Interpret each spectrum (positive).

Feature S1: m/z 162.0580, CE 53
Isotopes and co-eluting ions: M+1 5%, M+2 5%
(58.9954,1000) C2H3S+
(58.0655,978) C3H8N+
(162.0562,467)
(116.0502,220)
(89.0388,191)
(86.9902,180) C3H3OS+
(61.9273,148)
(85.8732,147)
Call: Ion C6H12NO2S+, likely [M+H]+ of C6H11NO2S; structure open. Likely class: Carboxylic acids and derivatives. Retention time: 4.9 min.
Ranked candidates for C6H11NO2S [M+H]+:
- 2-ethyl-1,3-thiazolidine-4-carboxylic acid, CCC1NC(C(=O)O)CS1 (0.10)
- CC1(C)NC(C(=O)O)CS1 (0.09)
- 6-methylthiomorpholine-3-carboxylic acid, CC1CNC(C(=O)O)CS1 (0.03)
- not listed (0.78)

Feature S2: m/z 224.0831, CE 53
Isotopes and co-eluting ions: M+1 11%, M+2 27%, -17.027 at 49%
(125.0156,1000) C7H6Cl+
(207.0574,212) C12H12ClO+
(179.0625,101) C11H12Cl+
(89.0388,98) C7H5+
(115.0547,88) C9H7+
(224.0846,84) C12H15ClNO+ (precursor)
(129.0700,83) C10H9+
(116.0624,80)
(128.0626,76)
(154.0784,45)
(153.0699,45)
(95.0493,44) C6H7O+
(163.0309,43) C10H8Cl+
Call: The ion is C12H15ClNO+. Likely class: Benzene and substituted derivatives. Retention time: 5.0 min.

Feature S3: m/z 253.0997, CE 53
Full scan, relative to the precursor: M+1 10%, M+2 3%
(253.1010,1000) C12H17N2O2S+ (precursor)
(103.0544,833) C8H7+
(130.0655,749) C9H8N+
(191.0646,687) C10H11N2S+
(120.0813,671) C8H10N+
(132.0811,613) C9H10N+
(117.0576,571) C8H7N+•
(91.0544,422) C7H7+
(105.0702,409) C8H9+
(95.0492,303) C6H7O+
(180.0482,288) C9H10NOS+
(79.0545,280) C6H7+
(164.0539,229) C9H10NS+
(131.0733,214) C9H9N+•
(162.0382,178) C9H8NS+
(93.0702,163) C7H9+
(148.0216,148) C8H6NS+
(118.0655,128) C8H8N+
(91.9502,125)
(147.0924,125) C9H11N2+
(164.0412,117) C8H8N2S+•
(149.0305,117) C8H7NS+•
(105.0446,111) C6H5N2+
(115.9308,96)
(68.8811,82)
Call: Ion C12H17N2O2S+, likely [M+H]+ of C12H16N2O2S; structure open. Retention time: 5.0 min.

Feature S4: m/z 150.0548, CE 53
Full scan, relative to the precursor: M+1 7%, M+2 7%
(150.0555,1000) C8H8NO2+ (precursor)
(94.0654,933) C6H8N+
(67.0545,587) C5H7+
(122.0603,278) C7H8NO+
(65.0388,278) C5H5+
(53.0390,214) C4H5+
(95.0495,166) C6H7O+
(91.9514,155)
(106.0653,142) C7H8N+
(60.9789,114)
Call: The ion is C8H8NO2+. Likely class: Pyridines and derivatives. Retention time: 5.1 min.

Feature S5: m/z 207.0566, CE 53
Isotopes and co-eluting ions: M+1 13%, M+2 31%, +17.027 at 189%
(125.0156,1000) C7H6Cl+
(207.0577,273) C12H12ClO+ (precursor)
(115.0549,175) C9H7+
(129.0702,172) C10H9+
(128.0629,156) C10H8+•
(165.0107,127) C9H6ClO+
(179.0626,124) C11H12Cl+
(98.9998,90) C5H4Cl+
(107.8937,88)
(67.0548,84) C5H7+
(116.0623,73)
(67.0344,66)
(75.8873,63)
(59.0663,58)
Call: The ion is C12H12ClO+. Retention time: 5.1 min.
Ranked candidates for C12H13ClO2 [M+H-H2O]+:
- 2-(2-chlorophenyl)-2-hydroxycyclohexan-1-one, O=C1CCCCC1(O)c1ccccc1Cl (0.15)
- not listed (0.85)

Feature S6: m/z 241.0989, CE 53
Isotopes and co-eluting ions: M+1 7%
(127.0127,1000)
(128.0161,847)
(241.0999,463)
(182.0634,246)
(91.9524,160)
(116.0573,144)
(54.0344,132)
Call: No confident match or formula. Retention time: 5.1 min.

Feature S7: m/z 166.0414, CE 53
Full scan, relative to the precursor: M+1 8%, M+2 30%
(125.0156,1000) C7H6Cl+
(89.0388,255) C7H5+
(98.9998,128) C5H4Cl+
(90.0467,82)
(59.0626,59)
(63.0232,47) C5H3+
Call: The ion is C9H9ClN+. Likely class: Benzene and substituted derivatives. Retention time: 5.1 min.

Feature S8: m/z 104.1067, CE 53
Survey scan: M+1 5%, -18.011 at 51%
(104.1073,1000) C5H14NO+ (precursor)
(60.0812,524) C3H10N+ protonated trimethylamine
(58.0656,312) C3H8N+ dimethyliminium
(59.0734,40)
Call: C5H14NO, seen as [M]+; assigned to Choline, C[N+](C)(C)CCO. Likely class: Organonitrogen compounds. Retention time: 5.2 min.
Ranked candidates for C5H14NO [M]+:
- Choline, C[N+](C)(C)CCO (0.92)
- not listed (0.08)

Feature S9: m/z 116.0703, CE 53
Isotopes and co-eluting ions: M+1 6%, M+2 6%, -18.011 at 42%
(72.0810,1000) C4H10N+
(55.0547,293) C4H7+
(58.0656,194) C3H8N+
(59.0733,99)
Call: The ion is C5H10NO2+. Retention time: 5.2 min.

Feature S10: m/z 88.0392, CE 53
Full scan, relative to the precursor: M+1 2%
(71.0130,1000) C3H3O2+
(88.0396,173) C3H6NO2+ (precursor)
(70.0654,127)
Call: The ion is C3H6NO2+. Retention time: 5.2 min.

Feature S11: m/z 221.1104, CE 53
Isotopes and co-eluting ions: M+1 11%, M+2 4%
(221.1112,1000) C12H17N2S+ (precursor)
(90.0374,344) C3H8NS+
(71.9905,226) C2H2NS+
(164.0533,151) C9H10NS+
(105.0701,118) C8H9+ from *c1c(C)cccc1C
(120.0808,80) C8H10N+ from *Nc1c(C)cccc1C
(79.0545,75)
(73.0107,72) C3H5S+
(103.0546,72) C8H7+
(62.0062,65) CH4NS+
(106.0653,60) C7H8N+
(121.0891,44) C8H11N+•
(147.0920,43) C9H11N2+
(95.0492,37)
(58.0656,36) C3H8N+
(100.0218,34) C4H6NS+ from *C1=NCCCS1
(130.0653,24) C9H8N+
(91.0542,22)
(132.0684,20)
Call: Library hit: Xylazine; C12H16N2S; [M+H]+; c1cc(C)c(NC2=NCCCS2)c(C)c1. (Benzenoids / Benzene and substituted derivatives). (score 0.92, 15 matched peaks). Retention time: 5.2 min.

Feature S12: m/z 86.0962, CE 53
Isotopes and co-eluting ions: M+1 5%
(86.0967,1000) C5H12N+ (precursor)
(71.0732,805)
(58.0656,348) C3H8N+
(56.0499,284) C3H6N+
(69.0702,100) C5H9+
(57.0578,71)
Call: The ion is C5H12N+. Likely class: Organonitrogen compounds. Retention time: 5.3 min.

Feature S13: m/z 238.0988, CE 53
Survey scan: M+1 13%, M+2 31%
(125.0156,1000) C7H6Cl+ chlorobenzyl
(238.0998,213) C13H17ClNO+ (precursor)
(128.0624,107) C10H8+•
(89.0388,95) C7H5+
(115.0546,82) C9H7+
(179.0625,81)
(116.0623,80)
(220.0894,77)
(207.0576,72)
(129.0702,61) C10H9+
(163.0314,58) C10H8Cl+
(153.0702,46)
(98.9999,40) C5H4Cl+
Call: [M+H]+, C13H16ClNO, c1cccc(C2(NC)CCCCC2=O)c1Cl, Ketamine [level 2]. (Benzenoids / Benzene and substituted derivatives). Retention time: 5.3 min.

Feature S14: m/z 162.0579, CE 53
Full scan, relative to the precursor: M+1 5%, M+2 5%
(58.0655,1000) C3H8N+
(58.9955,951) C2H3S+
(100.0759,342) C5H10NO+
(96.0882,128)
(64.9191,118)
Call: The ion is C6H12NO2S+. Likely class: Carboxylic acids and derivatives. Retention time: 5.3 min.
Ranked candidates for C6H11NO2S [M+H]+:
- CC1(C)NC(C(=O)O)CS1 (0.35)
- allyl cysteine, C=CCNC(CS)C(=O)O (0.08)
- 2-{[(1E)-prop-1-en-1-yl]amino}-3-sulfanylpropanoic acid, CC=CNC(CS)C(=O)O (0.05)
- 2-(prop-1-en-2-ylamino)-3-sulfanylpropanoic acid, C=C(C)NC(CS)C(=O)O (0.04)
- not listed (0.48)

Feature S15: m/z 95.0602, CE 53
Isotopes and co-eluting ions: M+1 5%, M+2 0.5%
(54.0343,1000) C3H4N+
Call: The ion is C5H7N2+. Retention time: 5.4 min.

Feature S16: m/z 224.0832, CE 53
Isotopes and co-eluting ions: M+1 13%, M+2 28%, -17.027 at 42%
(125.0156,1000) C7H6Cl+
(207.0570,202) C12H12ClO+
(179.0629,102) C11H12Cl+
(128.0625,92)
(116.0622,81)
(56.9426,77)
(89.0387,74) C7H5+
(224.0842,72) C12H15ClNO+ (precursor)
(115.0548,67) C9H7+
(163.0314,63) C10H8Cl+
(153.0706,60)
(129.0705,57) C10H9+
(72.9372,44)
(141.0104,41) C7H6ClO+
Call: The ion is C12H15ClNO+. Likely class: Benzene and substituted derivatives. Retention time: 5.4 min.

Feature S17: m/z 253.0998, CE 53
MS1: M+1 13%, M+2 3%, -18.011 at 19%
(98.0603,1000) C5H8NO+
(253.1004,355) C12H17N2O2S+ (precursor)
(56.0135,328) C2H2NO+
(120.0813,317) C8H10N+
(144.0658,307)
(56.0500,239) C3H6N+
(191.0643,220) C10H11N2S+
(103.0545,183) C8H7+
(130.0653,179) C9H8N+
(132.0811,143) C9H10N+
(117.0573,135) C8H7N+•
(105.0696,135) C8H9+
(91.0548,126) C7H7+
(95.0493,126) C6H7O+
(179.0638,122) C9H11N2S+
(205.0813,119)
(235.0914,108) C12H15N2OS+
(79.0544,100) C6H7+
(118.9712,98)
(228.2866,92)
(79.0388,81)
Call: Best ion formula, uncertain: C12H17N2O2S+. Retention time: 5.4 min.

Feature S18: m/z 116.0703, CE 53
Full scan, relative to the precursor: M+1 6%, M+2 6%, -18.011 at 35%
(70.0654,1000) C4H8N+
(71.0130,281) C3H3O2+
(88.0395,210) C3H6NO2+
(116.0710,176) C5H10NO2+ (precursor)
Call: Ion C5H10NO2+, likely [M+H]+ of C5H9NO2; structure open. Likely class: Carboxylic acids and derivatives. Retention time: 5.4 min.
Ranked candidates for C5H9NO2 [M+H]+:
- Proline, O=C(O)C1CCCN1 (0.41)
- not listed (0.59)

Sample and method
Organism or sample type: Rattus norvegicus
Acquired on: Thermo Q Exactive Orbitrap
Treatment: fluoxetine
Dose: 15 mg/kg/day
Material: serum
Health: control (group housed)
Time: 3 weeks treatment
Sample: group: Control
Project: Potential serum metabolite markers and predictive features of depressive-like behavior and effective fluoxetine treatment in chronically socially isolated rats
